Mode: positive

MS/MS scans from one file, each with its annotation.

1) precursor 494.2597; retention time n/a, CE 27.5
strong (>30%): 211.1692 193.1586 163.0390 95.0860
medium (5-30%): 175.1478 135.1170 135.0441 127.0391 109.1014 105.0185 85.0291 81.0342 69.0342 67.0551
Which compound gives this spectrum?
Ion C22H40NO11+, likely [M+NH4]+ of C22H36O11; structure open. (p = 0.98).
Peak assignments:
- 67.0551 C5H7+
- 69.0342 C4H5O+
- 81.0342 C5H5O+
- 85.0291 C4H5O2+
- 95.0860 C7H11+
- 105.0185 C3H5O4+
- 109.1014 C8H13+
- 127.0391 C6H7O3+
- 135.0441 C8H7O2+
- 135.1170 C10H15+
- 163.0390 C9H7O3+
- 175.1478 C13H19+
- 193.1586 C13H21O+
- 211.1692 C13H23O2+

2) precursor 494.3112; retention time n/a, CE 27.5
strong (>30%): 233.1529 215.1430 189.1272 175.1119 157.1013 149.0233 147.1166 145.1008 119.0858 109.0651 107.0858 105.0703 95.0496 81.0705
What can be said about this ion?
Ion C27H44NO7+, likely [M+NH4]+ of C27H40O7; structure open. (p = 0.96).
Peak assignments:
- 81.0705 C6H9+
- 95.0496 C6H7O+
- 105.0703 C8H9+
- 107.0858 C8H11+
- 109.0651 C7H9O+
- 119.0858 C9H11+
- 145.1008 C11H13+
- 147.1166 C11H15+
- 149.0233 C8H5O3+
- 157.1013 C12H13+
- 175.1119 C12H15O+
- 189.1272 C13H17O+
- 215.1430 C15H19O+
- 233.1529 C15H21O2+

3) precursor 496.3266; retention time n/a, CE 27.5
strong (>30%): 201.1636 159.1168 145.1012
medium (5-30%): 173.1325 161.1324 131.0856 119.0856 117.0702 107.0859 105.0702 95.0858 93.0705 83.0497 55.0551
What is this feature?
Ion C27H46NO7+, likely [M+NH4]+ of C27H42O7; structure open. Class: Prenol lipids. (p = 0.99).
Peak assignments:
- 55.0551 C4H7+
- 83.0497 C5H7O+
- 93.0705 C7H9+
- 95.0858 C7H11+
- 105.0702 C8H9+
- 107.0859 C8H11+
- 117.0702 C9H9+
- 119.0856 C9H11+
- 131.0856 C10H11+
- 145.1012 C11H13+
- 159.1168 C12H15+
- 161.1324 C12H17+
- 173.1325 C13H17+
- 201.1636 C15H21+
